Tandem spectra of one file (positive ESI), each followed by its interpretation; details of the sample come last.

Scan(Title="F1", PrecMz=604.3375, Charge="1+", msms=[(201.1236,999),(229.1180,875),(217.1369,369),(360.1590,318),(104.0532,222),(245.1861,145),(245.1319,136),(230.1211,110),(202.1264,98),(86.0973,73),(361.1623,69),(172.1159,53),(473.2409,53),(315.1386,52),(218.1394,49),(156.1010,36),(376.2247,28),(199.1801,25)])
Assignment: Likely formula C27H49N5O8S ([M+H]+, ion C27H50N5O8S+). Class: Carboxylic acids and derivatives. Retention 4.5 min.
Peak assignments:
  86.0973 C5H12N+
  104.0532 C4H10NS+
  172.1159 C9H18NS+
  201.1236 C9H17N2O3+
  217.1369 C10H21N2OS+
  229.1180 C10H17N2O4+
  245.1861 C12H25N2O3+
  360.1590 C15H26N3O5S+

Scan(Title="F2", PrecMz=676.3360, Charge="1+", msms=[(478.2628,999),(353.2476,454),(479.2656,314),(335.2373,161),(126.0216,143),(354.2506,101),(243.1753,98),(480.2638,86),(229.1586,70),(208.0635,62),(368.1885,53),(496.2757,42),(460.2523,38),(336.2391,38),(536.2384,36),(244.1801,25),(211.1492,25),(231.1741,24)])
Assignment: Likely formula C32H53NO12S ([M+H]+, ion C32H54NO12S+). Class: Steroids and steroid derivatives. Retention 4.5 min.
Ranked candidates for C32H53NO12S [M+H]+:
  CC(CCC(=O)NCCS(=O)(=O)O)C1CCC2C3C(O)CC4CC(=O)CCC4(C)C3CC(OC3OC(CO)C(O)C(O)C3O)C12C (in silico) (7%)
  CC(CCC(=O)NCCS(=O)(=O)O)C1CCC2C3C(OC4OC(CO)C(O)C(O)C4O)CC4CC(=O)CCC4(C)C3CC(O)C12C (in silico) (3%)
  none of these (90%)
Peak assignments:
  126.0216 C2H8NO3S+
  208.0635 C7H14NO4S+
  229.1586 C16H21O+
  243.1753 C17H23O+
  335.2373 C24H31O+
  353.2476 C24H33O2+
  368.1885 C19H30NO4S+
  478.2628 C26H40NO5S+
  480.2638 C22H42NO8S+
  496.2757 C22H42NO11+

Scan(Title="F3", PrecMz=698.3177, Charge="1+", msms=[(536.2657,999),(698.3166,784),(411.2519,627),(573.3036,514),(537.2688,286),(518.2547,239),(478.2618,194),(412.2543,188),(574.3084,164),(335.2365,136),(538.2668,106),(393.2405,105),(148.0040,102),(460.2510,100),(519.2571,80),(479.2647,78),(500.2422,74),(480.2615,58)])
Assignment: Likely formula C32H53NO12S ([M+Na]+, ion C32H53NNaO12S+). Class: Steroids and steroid derivatives. Retention 4.6 min.
Peak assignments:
  335.2365 C24H31O+
  393.2405 C24H34NaO3+
  411.2519 C24H36NaO4+
  518.2547 C26H41NNaO6S+
  536.2657 C26H43NNaO7S+
  573.3036 C30H46NaO9+
  698.3166 C32H53NNaO12S+ (precursor)

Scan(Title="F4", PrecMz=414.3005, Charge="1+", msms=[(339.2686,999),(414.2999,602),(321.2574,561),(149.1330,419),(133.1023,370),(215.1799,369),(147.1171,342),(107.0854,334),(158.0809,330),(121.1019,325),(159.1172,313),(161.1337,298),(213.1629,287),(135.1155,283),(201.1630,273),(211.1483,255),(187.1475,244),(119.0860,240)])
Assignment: Composition C26H40NO3+; not identified further. Class: Steroids and steroid derivatives. Retention 5.2 min.
Peak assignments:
  107.0854 C8H11+
  119.0860 C9H11+
  121.1019 C9H13+
  133.1023 C10H13+
  147.1171 C11H15+
  149.1330 C11H17+
  158.0809 C7H12NO3+
  159.1172 C12H15+
  187.1475 C14H19+
  201.1630 C15H21+
  211.1483 C16H19+
  215.1799 C16H23+
  321.2574 C24H33+ loss of C2H7NO3
  339.2686 C24H35O+ loss of C2H5NO2
  414.2999 C26H40NO3+ (precursor)

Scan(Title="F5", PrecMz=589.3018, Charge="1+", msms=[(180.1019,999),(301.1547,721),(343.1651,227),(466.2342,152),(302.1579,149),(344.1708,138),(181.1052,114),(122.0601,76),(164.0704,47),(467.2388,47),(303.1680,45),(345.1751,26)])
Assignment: Likely formula C33H40N4O6 ([M+H]+, ion C33H41N4O6+). Class: Tetrapyrroles and derivatives. Retention 5.7 min.
Ranked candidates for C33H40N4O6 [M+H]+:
  C=CC1=C(C)C(Cc2[nH]c(Cc3[nH]c(CC4NC(=O)C(C)=C4C=C)c(C)c3CCC(=O)O)c(CCC(=O)O)c2C)NC1=O (40%)
  C=CC1=C(C)C(Cc2[nH]c(Cc3[nH]c(CC4NC(=O)C(C=C)=C4C)c(C)c3CCC(=O)O)c(CCC(=O)O)c2C)NC1=O (in silico) (3%)
  none of these (57%)
Peak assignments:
  122.0601 C7H8NO+
  164.0704 C9H10NO2+
  180.1019 C10H14NO2+
  301.1547 C17H21N2O3+
  343.1651 C19H23N2O4+
  466.2342 C26H32N3O5+

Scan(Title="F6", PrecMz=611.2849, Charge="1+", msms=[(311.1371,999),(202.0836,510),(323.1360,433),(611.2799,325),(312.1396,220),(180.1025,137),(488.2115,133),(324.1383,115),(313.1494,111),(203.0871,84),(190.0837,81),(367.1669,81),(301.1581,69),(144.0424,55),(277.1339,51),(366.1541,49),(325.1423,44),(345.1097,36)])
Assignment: Likely formula C33H40N4O6 ([M+Na]+, ion C33H40N4NaO6+). Class: Tetrapyrroles and derivatives. Retention 5.7 min.
Ranked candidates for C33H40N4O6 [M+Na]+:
  C=CC1=C(C)C(Cc2[nH]c(Cc3[nH]c(CC4NC(=O)C(C)=C4C=C)c(C)c3CCC(=O)O)c(CCC(=O)O)c2C)NC1=O (48%)
  C=CC1=C(C)C(Cc2[nH]c(Cc3[nH]c(CC4NC(=O)C(C=C)=C4C)c(C)c3CCC(=O)O)c(CCC(=O)O)c2C)NC1=O (in silico) (7%)
  none of these (45%)
Peak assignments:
  144.0424 C7H7NNaO+
  180.1025 C10H14NO2+
  190.0837 C9H13NNaO2+
  202.0836 C10H13NNaO2+
  277.1339 C18H17N2O+
  301.1581 C22H21O+
  311.1371 C16H20N2NaO3+
  313.1494 C11H22N4NaO5+
  488.2115 C32H28N2O3+•
  611.2799 C33H40N4NaO6+ (precursor)

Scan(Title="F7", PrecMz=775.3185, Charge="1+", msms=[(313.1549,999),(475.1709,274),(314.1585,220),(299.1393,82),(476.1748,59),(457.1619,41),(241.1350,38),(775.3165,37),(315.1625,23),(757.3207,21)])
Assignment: Likely formula C40H46N4O12 ([M+H]+, ion C40H47N4O12+). Class: Tetrapyrroles and derivatives. Retention 5.9 min.
Peak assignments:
  299.1393 C17H19N2O3+
  313.1549 C18H21N2O3+
  457.1619 C23H25N2O8+
  475.1709 C23H27N2O9+
  775.3165 C40H47N4O12+ (precursor)

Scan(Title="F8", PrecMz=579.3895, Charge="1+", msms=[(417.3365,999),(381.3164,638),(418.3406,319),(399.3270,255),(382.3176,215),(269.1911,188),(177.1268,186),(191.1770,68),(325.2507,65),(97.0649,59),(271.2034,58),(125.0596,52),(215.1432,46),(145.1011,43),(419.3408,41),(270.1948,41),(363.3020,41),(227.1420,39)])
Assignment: Likely formula C33H54O8 ([M+H]+, ion C33H55O8+). Class: Steroids and steroid derivatives. Retention 6.0 min.
Peak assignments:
  97.0649 C6H9O+
  125.0596 C7H9O2+
  145.1011 C11H13+
  177.1268 C12H17O+
  215.1432 C15H19O+
  269.1911 C19H25O+
  381.3164 C27H41O+
  399.3270 C27H43O2+
  417.3365 C27H45O3+

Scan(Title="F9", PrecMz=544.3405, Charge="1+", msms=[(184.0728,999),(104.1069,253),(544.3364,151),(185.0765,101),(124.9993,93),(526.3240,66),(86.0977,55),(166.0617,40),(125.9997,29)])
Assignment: Lipid: LPC 20:4 (C28H50NO7P, [M+H]+). Double-bond position and branching are not determined. Retention 6.7 min.
Peak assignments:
  104.1069 C5H14NO+
  124.9993 C2H6O4P+
  184.0728 C5H15NO4P+
  544.3364 C28H51NO7P+ (precursor)

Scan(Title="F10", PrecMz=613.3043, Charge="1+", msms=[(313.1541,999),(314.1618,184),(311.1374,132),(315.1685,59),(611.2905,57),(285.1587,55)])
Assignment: Likely formula C35H40N4O6 ([M+H]+, ion C35H41N4O6+). Class: Tetrapyrroles and derivatives. Retention 6.9 min.
Ranked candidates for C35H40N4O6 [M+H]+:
  C=CC1=C(C)C(=Cc2[nH]c(Cc3[nH]c(C=C4NC(=O)C(C)=C4C=C)c(C)c3CCC(=O)OC)c(CCC(=O)OC)c2C)NC1=O (35%)
  C=CC1=C(C)C(=O)NC1=Cc1[nH]c(Cc2[nH]c(C=C3NC(=O)C(C)=C3C=C)c(C)c2CCC(=O)OC)c(CCC(=O)OC)c1C (16%)
  C=CC1=C(C)C(=Cc2[nH]c(Cc3[nH]c(C=C4NC(=O)C(C=C)=C4C)c(C)c3CCC(=O)OC)c(CCC(=O)OC)c2C)NC1=O (8%)
  C=CC1=C(C)C(=O)NC1=Cc1[nH]c(Cc2[nH]c(C=C3NC(=O)C(C)=C3C=C)c(C)c2CC(C)C(=O)O)c(CC(C)C(=O)O)c1C (7%)
  C=CC1=C(C)C(=Cc2[nH]c(Cc3[nH]c(C=C4NC(=O)C(C=C)=C4C)c(C)c3C(C)CC(=O)O)c(C(C)CC(=O)O)c2C)NC1=O (5%)
  none of these (29%)
Peak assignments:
  311.1374 C15H21NO6+•
  313.1541 C18H21N2O3+
  314.1618 C18H22N2O3+•

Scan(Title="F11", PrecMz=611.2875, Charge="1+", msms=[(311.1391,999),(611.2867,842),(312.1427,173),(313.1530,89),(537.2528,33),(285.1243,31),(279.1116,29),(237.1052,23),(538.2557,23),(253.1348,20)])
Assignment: Likely formula C35H38N4O6 ([M+H]+, ion C35H39N4O6+). Class: Tetrapyrroles and derivatives. Retention 6.9 min.
Ranked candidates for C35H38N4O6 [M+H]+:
  C=CC1=C(C)C(C=c2[nH]c(=Cc3[nH]c(C=C4NC(=O)C(C)=C4C=C)c(C)c3CCC(=O)OC)c(CCC(=O)OC)c2C)=NC1=O (30%)
  C=CC1=C(C)C(C=C2NC(=O)C(CCC(=O)OC)=C2C)=NC1=Cc1[nH]c(C=C2NC(=O)C(CCC(=O)OC)=C2C)c(C=C)c1C (4%)
  C=CC1=C(C)C(=O)NC1=Cc1[nH]c(C=c2[nH]c(=CC3=NC(=O)C(C)=C3C=C)c(C)c2CCC(=O)OC)c(CCC(=O)OC)c1C (3%)
  none of these (63%)
Peak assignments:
  311.1391 C18H19N2O3+
  611.2867 C35H39N4O6+ (precursor)

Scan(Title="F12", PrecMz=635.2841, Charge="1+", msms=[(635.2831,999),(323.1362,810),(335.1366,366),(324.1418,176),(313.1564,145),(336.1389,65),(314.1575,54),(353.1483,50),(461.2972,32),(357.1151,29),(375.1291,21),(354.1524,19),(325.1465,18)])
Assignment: Likely formula C35H40N4O6 ([M+Na]+, ion C35H40N4NaO6+). Class: Tetrapyrroles and derivatives. Retention 7.0 min.
Ranked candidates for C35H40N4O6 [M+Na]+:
  C=CC1=C(C)C(=Cc2[nH]c(Cc3[nH]c(C=C4NC(=O)C(C)=C4C=C)c(C)c3CCC(=O)OC)c(CCC(=O)OC)c2C)NC1=O (24%)
  C=CC1=C(C)C(=O)NC1=Cc1[nH]c(Cc2[nH]c(C=C3NC(=O)C(C)=C3C=C)c(C)c2CCC(=O)OC)c(CCC(=O)OC)c1C (19%)
  C=CC1=C(C)C(=O)NC1=Cc1[nH]c(Cc2[nH]c(C=C3NC(=O)C(C)=C3C=C)c(C)c2CC(C)C(=O)O)c(CC(C)C(=O)O)c1C (6%)
  C=CC1=C(C)C(=Cc2[nH]c(Cc3[nH]c(C=C4NC(=O)C(C=C)=C4C)c(C)c3CCC(=O)OC)c(CCC(=O)OC)c2C)NC1=O (5%)
  none of these (46%)
Peak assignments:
  313.1564 C21H22NaO+
  335.1366 C18H20N2NaO3+
  353.1483 C18H22N2NaO4+
  635.2831 C35H40N4NaO6+ (precursor)

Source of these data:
Source: Acinonyx jubatus
Mass spectrometer: maXis
Sample: health: healthy; time: Pre-transition; treatment: diet change to new meat diet; method: C18 positive ESI maXis; material: feces
Data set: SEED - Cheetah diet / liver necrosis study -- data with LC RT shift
